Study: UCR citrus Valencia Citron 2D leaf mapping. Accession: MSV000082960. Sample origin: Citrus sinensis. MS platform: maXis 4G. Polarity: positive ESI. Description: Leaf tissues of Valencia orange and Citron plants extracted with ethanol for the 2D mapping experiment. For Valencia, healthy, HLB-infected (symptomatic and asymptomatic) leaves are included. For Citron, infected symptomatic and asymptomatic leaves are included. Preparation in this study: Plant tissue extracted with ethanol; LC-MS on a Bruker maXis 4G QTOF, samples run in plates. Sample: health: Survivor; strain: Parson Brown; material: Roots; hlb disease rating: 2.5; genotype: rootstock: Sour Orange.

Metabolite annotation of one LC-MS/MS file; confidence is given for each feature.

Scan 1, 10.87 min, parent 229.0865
**major, over 50%** 229.0863 [precursor]
**moderate, 10 to 50%** 175.0403 [C10H7O3+]
**minor, up to 10%** 128.0627,131.0462,147.0437 [C9H7O2+],155.0889,159.0455 [C10H7O2+],173.0619 [C11H9O2+],173.0982 [C12H13O+],176.0409,183.0872,185.0611 [C12H9O2+],187.0418,187.0772 [C12H11O2+],189.0580,201.0571 [C12H9O3+],213.0536 [C13H9O3+],214.0670
Assignment: C14H13O3+; most likely C14H12O3 as [M+H]+. No structure assigned.
Structure candidates for C14H12O3 [M+H]+, most likely first: Seselin, CC1(C)C=Cc2c(ccc3ccc(=O)oc23)O1: 0.19; Xanthyletin, CC1(C)C=Cc2cc3ccc(=O)oc3cc2O1: 0.11; not listed: 0.70

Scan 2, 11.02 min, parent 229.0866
**major, over 50%** 229.0870 [precursor]
**moderate, 10 to 50%** 175.0391 [C10H7O3+]
**minor, up to 10%** 131.0493 [C9H7O+],147.0442 [C9H7O2+],159.0424,163.9685,169.0687,173.0607 [C11H9O2+],173.0983 [C12H13O+],187.0373,187.0775 [C12H11O2+],188.0367,189.0595,201.0719,202.1066,211.0756 [C14H11O2+],213.0561 [C13H9O3+],214.0615
Assignment: C14H13O3+; most likely C14H12O3 as [M+H]+. No structure assigned.
Structure candidates for C14H12O3 [M+H]+, most likely first: Seselin, CC1(C)C=Cc2c(ccc3ccc(=O)oc23)O1: 0.19; Xanthyletin, CC1(C)C=Cc2cc3ccc(=O)oc3cc2O1: 0.11; not listed: 0.70

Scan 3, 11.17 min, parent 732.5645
**major, over 50%** 552.4998 [C34H66NO4+],570.5088 [C34H68NO5+]
**moderate, 10 to 50%** 262.2568,280.2639 [C18H34NO+],298.2794,553.5052,571.5140
**minor, up to 10%** 263.2557,281.2668,299.2773,534.4939 [C34H64NO3+],535.4922 [C38H63O+],572.5146,732.5595 [precursor]
Assignment: C40H78NO10+; most likely C40H77NO10 as [M+H]+. No structure assigned. Likely class: Sphingolipids.

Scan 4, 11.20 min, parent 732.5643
**major, over 50%** 570.5109 [C34H68NO5+]
**moderate, 10 to 50%** 262.2539 [C18H32N+],280.2649 [C18H34NO+],552.5007 [C34H66NO4+],553.5063,571.5131
**minor, up to 10%** 263.2363 [C18H31O+],272.2591 [C16H34NO2+],298.2751 [C18H36NO2+],534.4843,572.5136,732.5648 [precursor]
Assignment: C40H78NO10+; most likely C40H77NO10 as [M+H]+. No structure assigned. Likely class: Sphingolipids.

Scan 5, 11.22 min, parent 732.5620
**major, over 50%** 570.5090 [C34H68NO5+]
**moderate, 10 to 50%** 262.2527 [C18H32N+],280.2659 [C18H34NO+],298.2762 [C18H36NO2+],552.4984 [C34H66NO4+],553.5028,571.5120
**minor, up to 10%** 272.2603 [C16H34NO2+],534.4865 [C34H64NO3+],572.5184,732.5588 [precursor]
Assignment: C40H78NO10+; most likely C40H77NO10 as [M+H]+. No structure assigned. Likely class: Sphingolipids.

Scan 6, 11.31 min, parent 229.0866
**major, over 50%** 229.0867 [precursor]
**moderate, 10 to 50%** 175.0389 [C10H7O3+]
**minor, up to 10%** 131.0520,157.1022 [C12H13+],158.0694,159.0427,171.0478,184.0647,185.0608 [C12H9O2+],186.9850,187.0124,187.0395 [C11H7O3+],187.0814,201.0507,201.0903 [C13H13O2+],213.0564 [C13H9O3+],214.0644,215.0639
Assignment: C14H13O3+; most likely C14H12O3 as [M+H]+. No structure assigned.
Structure candidates for C14H12O3 [M+H]+, most likely first: Seselin, CC1(C)C=Cc2c(ccc3ccc(=O)oc23)O1: 0.18; Xanthyletin, CC1(C)C=Cc2cc3ccc(=O)oc3cc2O1: 0.11; not listed: 0.71

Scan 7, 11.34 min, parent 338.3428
**major, over 50%** 338.3427 [precursor]
**moderate, 10 to 50%** 321.3152 [C22H41O+]
**minor, up to 10%** 83.0844 [C6H11+],85.1010 [C6H13+],95.0863 [C7H11+],97.0644 [C6H9O+],97.1008 [C7H13+],100.0751 [C5H10NO+],111.1173 [C8H15+],114.0912 [C6H12NO+],121.1019 [C9H13+],128.1069 [C7H14NO+],135.1176 [C10H15+],149.1321 [C11H17+],198.1855 [C12H24NO+],254.2465 [C16H32NO+],303.3037 [C22H39+],322.3177
Assignment: FA 22:1 amide, C22H43NO, [M+H]+ (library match). Class: fatty acid amide.

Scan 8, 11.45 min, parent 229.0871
**major, over 50%** 229.0867 [precursor]
**moderate, 10 to 50%** 175.0394 [C10H7O3+],187.0408 [C11H7O3+]
**minor, up to 10%** 129.0855,131.0514,147.0463,159.0452 [C10H7O2+],168.0571,171.0454 [C11H7O2+],173.0618 [C11H9O2+],176.0406,185.0657,188.0416,201.0580,201.0903 [C13H13O2+],211.0750 [C14H11O2+],213.0549 [C13H9O3+],214.0628
Assignment: Composition C14H13O3+; not identified further.

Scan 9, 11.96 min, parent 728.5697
**major, over 50%** 276.2707 [C19H34N+],710.5565 [C41H76NO8+]
**moderate, 10 to 50%** 264.2725,277.2741,294.2841,530.4974 [C35H64NO2+],548.5040 [C35H66NO3+],549.5083 [C39H65O+],711.5674
**minor, up to 10%** 259.2424 [C19H31+],272.2580 [C16H34NO2+],278.2838 [C19H36N+],518.4927 [C34H64NO2+],531.4824,532.5051,550.5227 [C35H68NO3+],566.5154 [C35H68NO4+],712.5579
Assignment: [M+H]+ of HexCer 35:2;O3, C41H77NO9.

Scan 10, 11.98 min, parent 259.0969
**major, over 50%** 259.0969 [precursor]
**moderate, 10 to 50%** 205.0502 [C11H9O4+]
**minor, up to 10%** 166.0802,177.0604,189.0551 [C11H9O3+],200.0475,201.0464,202.0251,203.0686,214.1009,217.0513 [C12H9O4+],218.0523,229.0522 [C13H9O4+],231.0633,231.1048,232.0671,234.9154,243.0682 [C14H11O4+]
Assignment: Composition C15H15O4+; not identified further.

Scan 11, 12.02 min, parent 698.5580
**major, over 50%** 262.2539 [C18H32N+]
**moderate, 10 to 50%** 263.2546,280.2648 [C18H34NO+],518.4947 [C34H64NO2+],519.4955,680.5457 [C40H74NO7+],681.5508
**minor, up to 10%** 250.2543 [C17H32N+],256.2644 [C16H34NO+],536.5118
Assignment: C40H76NO8+; most likely C40H75NO8 as [M+H]+. No structure assigned. Likely class: Sphingolipids.

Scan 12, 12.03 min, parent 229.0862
**major, over 50%** 229.0864 [precursor]
**moderate, 10 to 50%** 175.0395 [C10H7O3+]
**minor, up to 10%** 119.0530,119.9733,131.0497 [C9H7O+],155.0619,158.0721,159.0450 [C10H7O2+],173.1004,176.0375,187.0381 [C11H7O3+],187.0758 [C12H11O2+],201.0556 [C12H9O3+],202.1100,213.0558 [C13H9O3+],214.0633,215.0632,220.8720
Assignment: C14H13O3+; most likely C14H12O3 as [M+H]+. No structure assigned.
Structure candidates for C14H12O3 [M+H]+, most likely first: Seselin, CC1(C)C=Cc2c(ccc3ccc(=O)oc23)O1: 0.18; Xanthyletin, CC1(C)C=Cc2cc3ccc(=O)oc3cc2O1: 0.11; not listed: 0.71

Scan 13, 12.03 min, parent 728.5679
**major, over 50%** 276.2691 [C19H34N+],548.5034 [C35H66NO3+],710.5574 [C41H76NO8+]
**moderate, 10 to 50%** 264.2688 [C18H34N+],277.2721,530.4957 [C35H64NO2+],549.5033 [C39H65O+],711.5585
**minor, up to 10%** 272.2583 [C16H34NO2+],294.2784 [C19H36NO+],295.2825,518.4941 [C34H64NO2+],531.4987,532.5085 [C35H66NO2+],566.5156 [C35H68NO4+],712.5626
Assignment: [M+H]+ of HexCer 35:2;O3, C41H77NO9.

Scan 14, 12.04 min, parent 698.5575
**major, over 50%** 262.2552 [C18H32N+],680.5451 [C40H74NO7+]
**moderate, 10 to 50%** 280.2635 [C18H34NO+],518.4957 [C34H64NO2+],519.4940 [C38H63+],681.5480
**minor, up to 10%** 250.2537 [C17H32N+],263.2594,264.2626,281.2689,500.4883 [C34H62NO+],501.4934,536.5068 [C34H66NO3+]
Assignment: C40H76NO8+; most likely C40H75NO8 as [M+H]+. No structure assigned. Likely class: Sphingolipids.

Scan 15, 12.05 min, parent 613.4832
**major, over 50%** 613.4834 [precursor]
**moderate, 10 to 50%** 335.2599 [C21H35O3+]
**minor, up to 10%** 95.0838,109.1001 [C8H13+],123.1173 [C9H15+],133.1044,135.1177 [C10H15+],159.1163 [C12H15+],173.1329 [C13H17+],259.2060 [C18H27O+],261.2248,333.2431 [C21H33O3+],336.2650,337.2705,521.4406 [C36H57O2+],543.3987,595.4737 [C39H63O4+],596.4774
Assignment: C39H65O5+; most likely C39H64O5 as [M+H]+. No structure assigned. Likely class: Glycerolipids.

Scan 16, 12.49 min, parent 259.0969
**major, over 50%** 259.0966 [precursor]
**moderate, 10 to 50%** 205.0512 [C11H9O4+],217.0498 [C12H9O4+],229.0505 [C13H9O4+]
**minor, up to 10%** 161.0603 [C10H9O2+],189.0555 [C11H9O3+],199.0734,214.0956,215.0334 [C12H7O4+],215.0716 [C13H11O3+],217.8867,227.0705 [C14H11O3+],230.0580,234.9044,235.9006,243.0645 [C14H11O4+],244.0718,256.8893
Assignment: C15H15O4+; most likely C15H14O4 as [M+H]+. No structure assigned.
Structure candidates for C15H14O4 [M+H]+, most likely first: Ptaeroxylin, CC1=CCc2c(cc3oc(C)cc(=O)c3c2O)OC1: 0.31; not listed: 0.69

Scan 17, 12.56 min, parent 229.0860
**major, over 50%** 229.0868 [precursor]
**moderate, 10 to 50%** 175.0397 [C10H7O3+]
**minor, up to 10%** 90.9713,131.0511 [C9H7O+],145.1005 [C11H13+],155.0605,159.0415,163.9707,170.0715,173.0550,181.9608,186.0658,187.0437,187.0780,201.0542 [C12H9O3+],201.0947,213.0545 [C13H9O3+],214.0651
Assignment: Composition C14H13O3+; not identified further. Likely class: Coumarins and derivatives.

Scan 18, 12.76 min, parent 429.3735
**major, over 50%** 165.0914 [C10H13O2+],429.3730 [precursor]
**moderate, 10 to 50%** 90.9757,191.1098
**minor, up to 10%** 107.0889,123.0308,137.0980 [C9H13O+],139.0738,205.1250,257.1932 [C18H25O+],286.1158,303.8924,344.7598,345.3078,383.3784,411.2236,411.3605 [C29H47O+],427.0483
Assignment: Composition C29H49O2+; not identified further.

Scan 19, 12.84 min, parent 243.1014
**major, over 50%** 189.0545 [C11H9O3+],243.1049 [precursor]
**moderate, 10 to 50%** 96.0446,143.0490 [C10H7O+],145.0621,160.0456,171.0516,173.0599 [C11H9O2+],174.0763,190.0612,196.1419,201.0570 [C12H9O3+],202.0784,205.2231,213.0537 [C13H9O3+],215.1100,225.2113,232.8700
Assignment: Composition C15H15O3+; not identified further.

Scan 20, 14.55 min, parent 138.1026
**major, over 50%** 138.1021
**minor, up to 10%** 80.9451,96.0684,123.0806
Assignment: C7H12N3+; most likely C7H11N3 as [M+H]+. No structure assigned.
Structure candidates for C7H11N3 [M+H]+, most likely first: 2,4,6-triaminotoluene, Cc1c(N)cc(N)cc1N: 0.15; N,5,6-trimethylpyrazin-2-amine, CNc1cnc(C)c(C)n1: 0.04; 3-N,6-dimethylpyridine-3,4-diamine, CNc1cnc(C)cc1N: 0.03; not listed: 0.78

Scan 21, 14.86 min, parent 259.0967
**major, over 50%** 259.0967 [precursor]
**moderate, 10 to 50%** 205.0502 [C11H9O4+]
**minor, up to 10%** 173.0586,177.0549 [C10H9O3+],187.0408 [C11H7O3+],189.0541 [C11H9O3+],201.0585,202.0265,203.0656,215.0723 [C13H11O3+],217.0485 [C12H9O4+],217.0888,227.0716 [C14H11O3+],229.0488 [C13H9O4+],230.0565,231.1004 [C14H15O3+],243.0668 [C14H11O4+],244.0745
Assignment: C15H15O4+; most likely C15H14O4 as [M+H]+. No structure assigned.

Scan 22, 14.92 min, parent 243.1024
**major, over 50%** 189.0551 [C11H9O3+],243.1009 [precursor]
**moderate, 10 to 50%** 131.0477,159.0468,173.0602 [C11H9O2+],187.0406 [C11H7O3+],201.0564 [C12H9O3+],212.0823
**minor, up to 10%** 131.9727,155.0894,161.0623,163.1066,186.0331,189.1704,200.9961,211.0717,214.0522,234.0071
Assignment: Composition C15H15O3+; not identified further. Likely class: Coumarins and derivatives.
Structure candidates, most likely first: Auraptenol, C=C(C)C(O)Cc1c(OC)ccc2ccc(=O)oc12 as [M+H-H2O]+: 0.21; Meranzin, COc1ccc2ccc(=O)oc2c1CC(O)C(C)(C)O as [M+H-2H2O]+: 0.06; not listed: 0.73

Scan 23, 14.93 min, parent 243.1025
**major, over 50%** 189.0553 [C11H9O3+],243.1008 [precursor]
**moderate, 10 to 50%** 131.0484 [C9H7O+],155.0640,159.0380,159.9715,175.0428,177.9790,187.0368,189.0297,195.0627,201.0588,203.0720 [C12H11O3+],229.0875 [C14H13O3+]
**minor, up to 10%** 161.0582,178.9756,187.0769 [C12H11O2+],200.0554
Assignment: Composition C15H15O3+; not identified further. Likely class: Coumarins and derivatives.
Structure candidates for C15H16O4 [M+H-H2O]+, most likely first: Auraptenol, C=C(C)C(O)Cc1c(OC)ccc2ccc(=O)oc12: 0.14; Micromarin F, COc1ccc2ccc(=O)oc2c1CC=C(C)CO: 0.03; not listed: 0.83
